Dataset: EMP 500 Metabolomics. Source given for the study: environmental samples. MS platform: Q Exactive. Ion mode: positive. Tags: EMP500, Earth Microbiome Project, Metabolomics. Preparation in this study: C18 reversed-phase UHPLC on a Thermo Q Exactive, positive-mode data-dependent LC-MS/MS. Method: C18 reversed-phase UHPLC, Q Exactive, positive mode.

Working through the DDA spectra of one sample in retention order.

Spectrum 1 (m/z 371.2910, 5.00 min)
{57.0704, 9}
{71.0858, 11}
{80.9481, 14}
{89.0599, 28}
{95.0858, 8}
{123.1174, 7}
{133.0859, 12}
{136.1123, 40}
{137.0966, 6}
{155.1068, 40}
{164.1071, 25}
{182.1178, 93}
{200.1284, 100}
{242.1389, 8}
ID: C20H39N2O4+; most likely C20H35NO4 as [M+NH4]+. No structure assigned. Class: Fatty Acyls. Confidence 0.94.
Annotated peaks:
242.1389: C12H20NO4+ (C8H19N lost)
200.1284: C10H18NO3+ (C10H21NO lost)
182.1178: C10H16NO2+ (C10H23NO2 lost)
164.1071: C10H14NO+
155.1068: C9H15O2+
137.0966: C9H13O+
136.1123: C9H14N+
123.1174: C9H15+
95.0858: C7H11+
71.0858: C5H11+
57.0704: C4H9+

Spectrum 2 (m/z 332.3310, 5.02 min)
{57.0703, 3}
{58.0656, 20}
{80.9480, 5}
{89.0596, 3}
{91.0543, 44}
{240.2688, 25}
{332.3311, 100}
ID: [M]+ of C23H42N: Benzyl-dimethyl-tetradecylammonium, CCCCCCCCCCCCCC[N+](C)(C)Cc1ccccc1, or an isomer much like it. Class: Benzene and substituted derivatives. Confidence 0.96.
Annotated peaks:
332.3311: C23H42N+ (precursor)
240.2688: C16H34N+ (C7H8 lost)
91.0543: C7H7+
58.0656: C3H8N+
57.0703: C4H9+
Chance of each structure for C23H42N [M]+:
Benzyl-dimethyl-tetradecylammonium, CCCCCCCCCCCCCC[N+](C)(C)Cc1ccccc1 (0.96)
not listed (0.04)

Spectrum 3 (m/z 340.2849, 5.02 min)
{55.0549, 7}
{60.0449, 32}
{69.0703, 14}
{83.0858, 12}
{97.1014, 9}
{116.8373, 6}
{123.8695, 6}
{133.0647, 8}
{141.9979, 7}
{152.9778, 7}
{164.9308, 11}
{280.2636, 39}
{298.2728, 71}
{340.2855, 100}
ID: Ion formula C20H38NO3+; adduct and structure open. Confidence 1.00.
Annotated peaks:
340.2855: C20H38NO3+ (precursor)
298.2728: C18H36NO2+ (C2H2O lost)
280.2636: C18H34NO+ (C2H4O2 lost)
133.0647: C9H9O+
97.1014: C7H13+
83.0858: C6H11+
69.0703: C5H9+
60.0449: C2H6NO+
55.0549: C4H7+

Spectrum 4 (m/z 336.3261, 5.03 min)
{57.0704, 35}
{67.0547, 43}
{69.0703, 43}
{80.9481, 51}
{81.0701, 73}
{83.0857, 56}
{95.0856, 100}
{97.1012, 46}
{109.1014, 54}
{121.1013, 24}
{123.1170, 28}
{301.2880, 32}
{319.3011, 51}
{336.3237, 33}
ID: Ion formula C22H42NO+; adduct and structure open. Confidence 0.99.
Annotated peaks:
336.3237: C22H42NO+ (precursor)
319.3011: C22H39O+ (NH3 lost)
301.2880: C22H37+ (H2O + NH3 lost)
123.1170: C9H15+
121.1013: C9H13+
109.1014: C8H13+
97.1012: C7H13+
95.0856: C7H11+
83.0857: C6H11+
81.0701: C6H9+
69.0703: C5H9+
67.0547: C5H7+
57.0704: C4H9+

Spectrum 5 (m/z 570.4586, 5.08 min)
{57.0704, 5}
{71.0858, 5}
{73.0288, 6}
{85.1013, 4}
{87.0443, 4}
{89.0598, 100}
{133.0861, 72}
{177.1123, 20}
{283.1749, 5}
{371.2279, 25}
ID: C29H64NO9+; most likely C29H60O9 as [M+NH4]+. No structure assigned. Class: Organooxygen compounds. Confidence 0.95.
Annotated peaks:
371.2279: C16H35O9+ (C13H29N lost)
283.1749: C12H27O7+
177.1123: C8H17O4+
133.0861: C6H13O3+
89.0598: C4H9O2+
87.0443: C4H7O2+
85.1013: C6H13+
73.0288: C3H5O2+
71.0858: C5H11+
57.0704: C4H9+
Chance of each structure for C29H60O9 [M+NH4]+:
CCCCCCCCCCCC(C)OCCOCCOCCOCCOCCOCCOCCOCCO (0.26)
CCCCCCCCCCCCCOCCOCCOCCOCCOCCOCCOCCOCCO (0.14)
CCCCCCCCCCC(CC)OCCOCCOCCOCCOCCOCCOCCOCCO (in silico) (0.04)
CCCCCCC(CCCCCC)OCCOCCOCCOCCOCCOCCOCCOCCO (in silico) (0.03)
not listed (0.53)

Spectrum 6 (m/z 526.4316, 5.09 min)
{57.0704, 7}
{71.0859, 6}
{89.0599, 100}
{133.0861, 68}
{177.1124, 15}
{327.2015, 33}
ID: C27H60NO8+; most likely C27H56O8 as [M+NH4]+. No structure assigned. Class: Organooxygen compounds. Confidence 0.99.
Annotated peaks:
327.2015: C14H31O8+ (C13H29N lost)
71.0859: C5H11+
57.0704: C4H9+
Chance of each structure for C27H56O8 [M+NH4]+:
CCCCCCCCCCCCCOCCOCCOCCOCCOCCOCCOCCO (0.19)
CCCCCCCCCCCC(C)OCCOCCOCCOCCOCCOCCOCCO (in silico) (0.10)
not listed (0.71)

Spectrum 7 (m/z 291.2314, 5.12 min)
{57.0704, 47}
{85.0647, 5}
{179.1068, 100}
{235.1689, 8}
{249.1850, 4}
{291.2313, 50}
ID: C19H31O2+; most likely C19H30O2 as [M+H]+. No structure assigned. Confidence 0.98.
Annotated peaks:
291.2313: C19H31O2+ (precursor)
249.1850: C16H25O2+ (C3H6 lost)
235.1689: C15H23O2+ (C4H8 lost)
179.1068: C11H15O2+ (C8H16 lost)
85.0647: C5H9O+
57.0704: C4H9+
Chance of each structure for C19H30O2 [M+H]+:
1-(3,5-ditert-butyl-4-hydroxyphenyl)pentan-1-one, CCCCC(=O)c1cc(C(C)(C)C)c(O)c(C(C)(C)C)c1 (0.10)
not listed (0.90)

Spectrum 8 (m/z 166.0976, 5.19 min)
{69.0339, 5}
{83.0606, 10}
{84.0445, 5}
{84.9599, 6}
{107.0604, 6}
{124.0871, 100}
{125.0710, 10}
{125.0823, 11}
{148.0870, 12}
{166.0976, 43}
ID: Ion formula C8H12N3O+; adduct and structure open. Confidence 0.99.
Annotated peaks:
166.0976: C8H12N3O+ (precursor)
148.0870: C8H10N3+ (H2O lost)
125.0710: C6H9N2O+ (C2H3N lost)
124.0871: C6H10N3+ (C2H2O lost)
107.0604: C6H7N2+ (C2H5NO lost)
84.0445: C4H6NO+ (C4H6N2 lost)
83.0606: C4H7N2+ (C4H5NO lost)
69.0339: C4H5O+ (C4H7N3 lost)

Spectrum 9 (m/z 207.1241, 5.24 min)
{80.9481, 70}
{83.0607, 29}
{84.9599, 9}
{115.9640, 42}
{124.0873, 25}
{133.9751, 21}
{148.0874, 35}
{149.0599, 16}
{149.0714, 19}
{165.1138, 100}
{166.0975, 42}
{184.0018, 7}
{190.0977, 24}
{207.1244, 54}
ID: Ion formula C10H15N4O+; adduct and structure open. Confidence 1.00.
Annotated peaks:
207.1244: C10H15N4O+ (precursor)
190.0977: C10H12N3O+ (NH3 lost)
166.0975: C8H12N3O+ (C2H3N lost)
165.1138: C8H13N4+ (C2H2O lost)
149.0714: C8H9N2O+ (C2H6N2 lost)
148.0874: C8H10N3+ (C2H5NO lost)
124.0873: C6H10N3+ (C4H5NO lost)
83.0607: C4H7N2+ (C6H8N2O lost)

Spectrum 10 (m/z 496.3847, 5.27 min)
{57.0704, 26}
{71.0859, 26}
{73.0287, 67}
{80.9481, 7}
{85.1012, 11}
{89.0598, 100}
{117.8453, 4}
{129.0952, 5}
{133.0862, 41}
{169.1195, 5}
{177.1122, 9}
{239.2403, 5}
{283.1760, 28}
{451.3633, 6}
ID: C25H54NO8+; most likely C25H50O8 as [M+NH4]+. No structure assigned. Class: Carboxylic acids and derivatives. Confidence 0.93.
Annotated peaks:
451.3633: C24H51O7+ (CH3NO lost)
283.1760: C12H27O7+
177.1122: C8H17O4+
133.0862: C6H13O3+
89.0598: C4H9O2+
85.1012: C6H13+
73.0287: C3H5O2+
71.0859: C5H11+
57.0704: C4H9+
Chance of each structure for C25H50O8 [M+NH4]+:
CCCCCCCCCCCCOCCOCCOCCOCCOCCOCCOC=O (in silico) (0.18)
not listed (0.82)

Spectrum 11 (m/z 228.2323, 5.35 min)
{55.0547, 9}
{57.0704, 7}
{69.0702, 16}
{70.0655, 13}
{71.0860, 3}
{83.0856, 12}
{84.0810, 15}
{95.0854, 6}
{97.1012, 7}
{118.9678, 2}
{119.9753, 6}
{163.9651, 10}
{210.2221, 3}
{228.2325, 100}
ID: Ion formula C14H30NO+; adduct and structure open. Confidence 1.00.
Annotated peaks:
228.2325: C14H30NO+ (precursor)
210.2221: C14H28N+ (H2O lost)
97.1012: C7H13+ (C7H17NO lost)
95.0854: C7H11+ (C7H19NO lost)
84.0810: C5H10N+ (C9H20O lost)
83.0856: C6H11+ (C8H19NO lost)
71.0860: C5H11+ (C9H19NO lost)
70.0655: C4H8N+ (C10H22O lost)
69.0702: C5H9+ (C9H21NO lost)
57.0704: C4H9+ (C10H21NO lost)
55.0547: C4H7+ (C10H23NO lost)

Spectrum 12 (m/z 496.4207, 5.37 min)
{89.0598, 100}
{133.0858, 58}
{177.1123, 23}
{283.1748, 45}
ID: C26H58NO7+; most likely C26H54O7 as [M+NH4]+. No structure assigned. Class: Organooxygen compounds. Confidence 0.91.
Annotated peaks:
283.1748: C12H27O7+
Chance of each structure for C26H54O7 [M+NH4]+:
3,6,9,12,15,18-Hexaoxadotriacontan-1-ol, CCCCCCCCCCCCCCOCCOCCOCCOCCOCCOCCO (0.30)
CCCCCCCCCCCCC(C)OCCOCCOCCOCCOCCOCCO (in silico) (0.07)
not listed (0.63)

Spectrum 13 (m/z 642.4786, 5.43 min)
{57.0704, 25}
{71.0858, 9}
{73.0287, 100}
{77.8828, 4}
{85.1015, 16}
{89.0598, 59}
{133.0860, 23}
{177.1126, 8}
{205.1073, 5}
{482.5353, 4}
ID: C32H68NO11+; most likely C32H64O11 as [M+NH4]+. No structure assigned. Confidence 0.97.
Annotated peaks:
205.1073: C9H17O5+
177.1126: C8H17O4+
133.0860: C6H13O3+
89.0598: C4H9O2+
85.1015: C6H13+
73.0287: C3H5O2+
71.0858: C5H11+
57.0704: C4H9+
Chance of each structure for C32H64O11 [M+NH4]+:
CCCCCCCCCCCCCOCCOCCOCCOCCOCCOCCOCCOCCOCCOC=O (in silico) (0.05)
CCCCCCCCCCCCCC(=O)OCCOCCOCCOCCOCCOCCOCCOCCOCCO (0.04)
CCCCCCCCCCCCOCCOCCOCCOCCOCCOCCOCCOCCOCCOC(C)=O (0.04)
not listed (0.87)

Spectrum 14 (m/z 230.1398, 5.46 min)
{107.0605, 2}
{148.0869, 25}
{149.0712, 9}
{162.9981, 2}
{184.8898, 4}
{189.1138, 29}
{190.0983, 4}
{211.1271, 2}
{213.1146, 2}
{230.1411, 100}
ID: Ion formula C12H16N5+; adduct and structure open. Confidence 0.94.
Annotated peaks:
230.1411: C12H16N5+ (precursor)
213.1146: C12H13N4+ (NH3 lost)
189.1138: C10H13N4+ (C2H3N lost)
148.0869: C8H10N3+ (C4H6N2 lost)
107.0605: C6H7N2+ (C6H9N3 lost)

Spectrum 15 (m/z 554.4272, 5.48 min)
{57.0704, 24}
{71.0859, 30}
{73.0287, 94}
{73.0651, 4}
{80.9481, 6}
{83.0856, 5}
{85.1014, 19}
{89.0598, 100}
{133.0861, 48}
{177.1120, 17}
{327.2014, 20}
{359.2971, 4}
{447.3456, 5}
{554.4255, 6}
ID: C28H60NO9+; most likely C28H56O9 as [M+NH4]+. No structure assigned. Confidence 0.99.
Annotated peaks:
554.4255: C28H60NO9+ (precursor)
327.2014: C14H31O8+
177.1120: C8H17O4+
133.0861: C6H13O3+
89.0598: C4H9O2+
85.1014: C6H13+
83.0856: C6H11+
73.0651: C4H9O+
73.0287: C3H5O2+
71.0859: C5H11+
57.0704: C4H9+
Chance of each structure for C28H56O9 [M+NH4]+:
CCCCCCCCCCCCCC(=O)OCCOCCOCCOCCOCCOCCOCCO (0.25)
not listed (0.75)

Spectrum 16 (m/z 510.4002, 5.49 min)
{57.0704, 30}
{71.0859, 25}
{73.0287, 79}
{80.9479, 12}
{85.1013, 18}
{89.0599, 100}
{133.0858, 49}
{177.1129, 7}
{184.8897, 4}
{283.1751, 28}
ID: C26H56NO8+; most likely C26H52O8 as [M+NH4]+. No structure assigned. Class: Carboxylic acids and derivatives. Confidence 0.98.
Annotated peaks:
283.1751: C12H27O7+
177.1129: C8H17O4+
133.0858: C6H13O3+
89.0599: C4H9O2+
85.1013: C6H13+
73.0287: C3H5O2+
71.0859: C5H11+
57.0704: C4H9+
Chance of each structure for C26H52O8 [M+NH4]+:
CCCCCCCCCCCCCOCCOCCOCCOCCOCCOCCOC=O (in silico) (0.05)
CCCCCCCCCCCCCC(=O)OCCOCCOCCOCCOCCOCCO (0.05)
not listed (0.90)

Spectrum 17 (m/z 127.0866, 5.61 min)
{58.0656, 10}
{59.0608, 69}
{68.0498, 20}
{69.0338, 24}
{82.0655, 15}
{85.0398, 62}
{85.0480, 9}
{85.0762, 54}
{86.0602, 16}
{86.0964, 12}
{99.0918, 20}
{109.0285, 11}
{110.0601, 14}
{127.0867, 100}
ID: Ion formula C6H11N2O+; adduct and structure open. Confidence 1.00.
Annotated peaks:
127.0867: C6H11N2O+ (precursor)
110.0601: C6H8NO+ (NH3 lost)
99.0918: C5H11N2+ (CO lost)
86.0602: C4H8NO+ (C2H3N lost)
85.0762: C4H9N2+ (C2H2O lost)
85.0398: C3H5N2O+ (C3H6 lost)
82.0655: C5H8N+ (CH3NO lost)
69.0338: C4H5O+ (C2H6N2 lost)
68.0498: C4H6N+ (C2H5NO lost)
59.0608: C2H7N2+ (C4H4O lost)
58.0656: C3H8N+ (C3H3NO lost)

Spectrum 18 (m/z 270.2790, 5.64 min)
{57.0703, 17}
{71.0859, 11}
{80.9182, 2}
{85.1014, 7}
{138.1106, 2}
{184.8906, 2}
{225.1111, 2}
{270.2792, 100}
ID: Ion formula C17H36NO+; adduct and structure open. Confidence 1.00.
Annotated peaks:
270.2792: C17H36NO+ (precursor)
85.1014: C6H13+ (C11H23NO lost)
71.0859: C5H11+ (C12H25NO lost)
57.0703: C4H9+

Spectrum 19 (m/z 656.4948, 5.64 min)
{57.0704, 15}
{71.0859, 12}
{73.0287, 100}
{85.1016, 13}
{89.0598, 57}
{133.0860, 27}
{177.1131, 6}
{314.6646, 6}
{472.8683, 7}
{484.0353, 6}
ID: C33H70NO11+; most likely C33H66O11 as [M+NH4]+. No structure assigned. Confidence 0.93.
Annotated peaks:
177.1131: C8H17O4+
133.0860: C6H13O3+
89.0598: C4H9O2+
85.1016: C6H13+
73.0287: C3H5O2+
71.0859: C5H11+
57.0704: C4H9+
Chance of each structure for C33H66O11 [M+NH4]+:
CCCCCCCCCCCCCOCCOCCOCCOCCOCCOCCOCCOCCOCCC(=O)OC (0.05)
CCCCCCCCCCCCCOCCOCCOCCOCCOCCOCCOCCOCCOCCOC(C)=O (0.05)
CCCCCCCCCCOCCOCCOCCOCCOCCOCCOCCOCCOCCC(=O)OC(C)(C)C (0.03)
not listed (0.87)

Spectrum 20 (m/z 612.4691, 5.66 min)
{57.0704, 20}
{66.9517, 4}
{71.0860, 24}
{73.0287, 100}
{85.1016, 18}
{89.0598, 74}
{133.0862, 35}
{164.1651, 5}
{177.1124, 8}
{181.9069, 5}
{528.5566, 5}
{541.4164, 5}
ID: C31H66NO10+; most likely C31H62O10 as [M+NH4]+. No structure assigned. Confidence 0.97.
Annotated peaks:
177.1124: C8H17O4+
133.0862: C6H13O3+
89.0598: C4H9O2+
85.1016: C6H13+
73.0287: C3H5O2+
71.0860: C5H11+
57.0704: C4H9+

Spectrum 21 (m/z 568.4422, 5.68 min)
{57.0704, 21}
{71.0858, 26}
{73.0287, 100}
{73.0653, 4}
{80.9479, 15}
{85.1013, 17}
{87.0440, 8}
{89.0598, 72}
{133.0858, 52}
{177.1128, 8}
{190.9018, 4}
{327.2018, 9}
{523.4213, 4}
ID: C29H62NO9+; most likely C29H58O9 as [M+NH4]+. No structure assigned. Class: Carboxylic acids and derivatives. Confidence 0.98.
Annotated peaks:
523.4213: C28H59O8+ (CH3NO lost)
327.2018: C14H31O8+
177.1128: C8H17O4+
133.0858: C6H13O3+
89.0598: C4H9O2+
87.0440: C4H7O2+
85.1013: C6H13+
73.0653: C4H9O+
73.0287: C3H5O2+
71.0858: C5H11+
57.0704: C4H9+

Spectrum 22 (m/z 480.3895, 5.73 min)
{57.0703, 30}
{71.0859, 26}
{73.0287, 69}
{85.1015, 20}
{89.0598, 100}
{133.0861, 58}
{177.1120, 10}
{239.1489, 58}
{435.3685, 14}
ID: Ion formula C25H54NO7+; adduct and structure open. Class: Carboxylic acids and derivatives. Confidence 0.96.
Annotated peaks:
435.3685: C24H51O6+ (CH3NO lost)
239.1489: C10H23O6+
85.1015: C6H13+
73.0287: C3H5O2+
71.0859: C5H11+
57.0703: C4H9+

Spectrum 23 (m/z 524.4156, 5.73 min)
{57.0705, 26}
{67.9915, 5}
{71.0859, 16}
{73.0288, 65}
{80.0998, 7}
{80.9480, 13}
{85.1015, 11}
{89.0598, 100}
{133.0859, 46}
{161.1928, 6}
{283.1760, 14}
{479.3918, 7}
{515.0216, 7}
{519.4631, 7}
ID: C27H58NO8+; most likely C27H54O8 as [M+NH4]+. No structure assigned. Class: Carboxylic acids and derivatives. Confidence 0.94.
Annotated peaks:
283.1760: C12H27O7+
85.1015: C6H13+
73.0288: C3H5O2+
71.0859: C5H11+
57.0705: C4H9+
Chance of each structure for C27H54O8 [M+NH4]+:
CCCCCCCCCCCCCCOCCOCCOCCOCCOCCOCCOC=O (in silico) (0.14)
not listed (0.86)

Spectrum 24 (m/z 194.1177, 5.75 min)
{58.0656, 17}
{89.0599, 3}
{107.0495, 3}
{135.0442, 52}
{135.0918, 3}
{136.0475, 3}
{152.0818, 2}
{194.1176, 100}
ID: Ion formula C11H16NO2+; adduct and structure open. Confidence 1.00.
Annotated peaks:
194.1176: C11H16NO2+ (precursor)
135.0442: C8H7O2+ (C3H9N lost)
107.0495: C7H7O+ (C4H9NO lost)
58.0656: C3H8N+ (C8H8O2 lost)
Chance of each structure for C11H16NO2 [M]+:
(4-carboxyphenyl)methyl-trimethylazanium, C[N+](C)(C)Cc1ccc(C(=O)O)cc1 (0.41)
not listed (0.59)

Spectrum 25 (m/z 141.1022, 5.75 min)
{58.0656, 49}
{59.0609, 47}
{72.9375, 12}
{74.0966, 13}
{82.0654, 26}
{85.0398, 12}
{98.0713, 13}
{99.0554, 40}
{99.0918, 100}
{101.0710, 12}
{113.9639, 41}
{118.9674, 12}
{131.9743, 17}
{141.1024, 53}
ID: C7H13N2O+; most likely C7H12N2O as [M+H]+. No structure assigned. Confidence 0.93.
Annotated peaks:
141.1024: C7H13N2O+ (precursor)
101.0710: C4H9N2O+ (C3H4 lost)
99.0918: C5H11N2+ (C2H2O lost)
99.0554: C4H7N2O+ (C3H6 lost)
85.0398: C3H5N2O+ (C4H8 lost)
82.0654: C5H8N+ (C2H5NO lost)
74.0966: C4H12N+ (C3HNO lost)
59.0609: C2H7N2+ (C5H6O lost)
58.0656: C3H8N+ (C4H5NO lost)

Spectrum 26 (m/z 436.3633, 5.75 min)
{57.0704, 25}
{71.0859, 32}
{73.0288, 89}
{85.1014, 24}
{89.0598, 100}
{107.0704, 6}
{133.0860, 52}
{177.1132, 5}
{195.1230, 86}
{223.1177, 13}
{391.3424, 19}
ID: C23H50NO6+; most likely C23H46O6 as [M+NH4]+. No structure assigned. Class: Carboxylic acids and derivatives. Confidence 0.90.
Annotated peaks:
391.3424: C22H47O5+ (CH3NO lost)
223.1177: C9H19O6+
195.1230: C8H19O5+
107.0704: C4H11O3+
85.1014: C6H13+
73.0288: C3H5O2+
71.0859: C5H11+
57.0704: C4H9+
Chance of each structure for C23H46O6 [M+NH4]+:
CCCCCCCCCCCCCCOCCOCCOCCOCCOC=O (in silico) (0.21)
not listed (0.79)

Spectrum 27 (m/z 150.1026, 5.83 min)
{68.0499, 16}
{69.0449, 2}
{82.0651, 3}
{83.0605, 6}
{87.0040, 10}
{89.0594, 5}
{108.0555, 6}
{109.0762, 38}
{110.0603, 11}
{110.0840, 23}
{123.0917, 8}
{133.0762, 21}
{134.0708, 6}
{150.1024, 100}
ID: Ion formula C8H12N3+; adduct and structure open. Confidence 1.00.
Annotated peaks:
150.1024: C8H12N3+ (precursor)
134.0708: C7H8N3+ (CH4 lost)
133.0762: C8H9N2+ (NH3 lost)
123.0917: C7H11N2+ (HCN lost)
109.0762: C6H9N2+ (C2H3N lost)
108.0555: C5H6N3+ (C3H6 lost)
83.0605: C4H7N2+ (C4H5N lost)
82.0651: C5H8N+ (C3H4N2 lost)
69.0449: C3H5N2+ (C5H7N lost)
68.0499: C4H6N+ (C4H6N2 lost)

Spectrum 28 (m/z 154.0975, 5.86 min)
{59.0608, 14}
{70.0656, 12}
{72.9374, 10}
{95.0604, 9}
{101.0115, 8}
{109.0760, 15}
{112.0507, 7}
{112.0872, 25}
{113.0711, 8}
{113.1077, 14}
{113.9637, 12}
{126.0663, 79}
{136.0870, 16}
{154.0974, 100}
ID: Ion formula C7H12N3O+; adduct and structure open. Confidence 1.00.
Annotated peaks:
154.0974: C7H12N3O+ (precursor)
136.0870: C7H10N3+ (H2O lost)
126.0663: C5H8N3O+ (C2H4 lost)
113.0711: C5H9N2O+ (C2H3N lost)
112.0872: C5H10N3+ (C2H2O lost)
112.0507: C4H6N3O+ (C3H6 lost)
109.0760: C6H9N2+ (CH3NO lost)
95.0604: C5H7N2+ (C2H5NO lost)
70.0656: C4H8N+ (C3H4N2O lost)
59.0608: C2H7N2+ (C5H5NO lost)

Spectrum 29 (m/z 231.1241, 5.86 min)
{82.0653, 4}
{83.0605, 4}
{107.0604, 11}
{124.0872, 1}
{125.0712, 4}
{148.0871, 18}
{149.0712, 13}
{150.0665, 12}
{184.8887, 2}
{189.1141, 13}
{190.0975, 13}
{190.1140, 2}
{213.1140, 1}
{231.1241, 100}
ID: Ion formula C12H15N4O+; adduct and structure open. Confidence 1.00.
Annotated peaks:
231.1241: C12H15N4O+ (precursor)
213.1140: C12H13N4+ (H2O lost)
190.0975: C10H12N3O+ (C2H3N lost)
189.1141: C10H13N4+ (C2H2O lost)
150.0665: C7H8N3O+ (C5H7N lost)
149.0712: C8H9N2O+ (C4H6N2 lost)
148.0871: C8H10N3+ (C4H5NO lost)
125.0712: C6H9N2O+ (C6H6N2 lost)
124.0872: C6H10N3+ (C6H5NO lost)
107.0604: C6H7N2+ (C6H8N2O lost)
83.0605: C4H7N2+ (C8H8N2O lost)
82.0653: C5H8N+ (C7H7N3O lost)

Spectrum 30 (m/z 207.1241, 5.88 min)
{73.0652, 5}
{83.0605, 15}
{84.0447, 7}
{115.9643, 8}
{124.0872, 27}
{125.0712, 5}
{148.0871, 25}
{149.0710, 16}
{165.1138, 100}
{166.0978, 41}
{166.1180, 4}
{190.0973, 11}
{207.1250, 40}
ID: Ion formula C10H15N4O+; adduct and structure open. Confidence 0.95.
Annotated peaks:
207.1250: C10H15N4O+ (precursor)
190.0973: C10H12N3O+ (NH3 lost)
166.0978: C8H12N3O+ (C2H3N lost)
165.1138: C8H13N4+ (C2H2O lost)
149.0710: C8H9N2O+ (C2H6N2 lost)
148.0871: C8H10N3+ (C2H5NO lost)
125.0712: C6H9N2O+ (C4H6N2 lost)
124.0872: C6H10N3+ (C4H5NO lost)
84.0447: C4H6NO+ (C6H9N3 lost)
83.0605: C4H7N2+ (C6H8N2O lost)
73.0652: C4H9O+ (C6H6N4 lost)
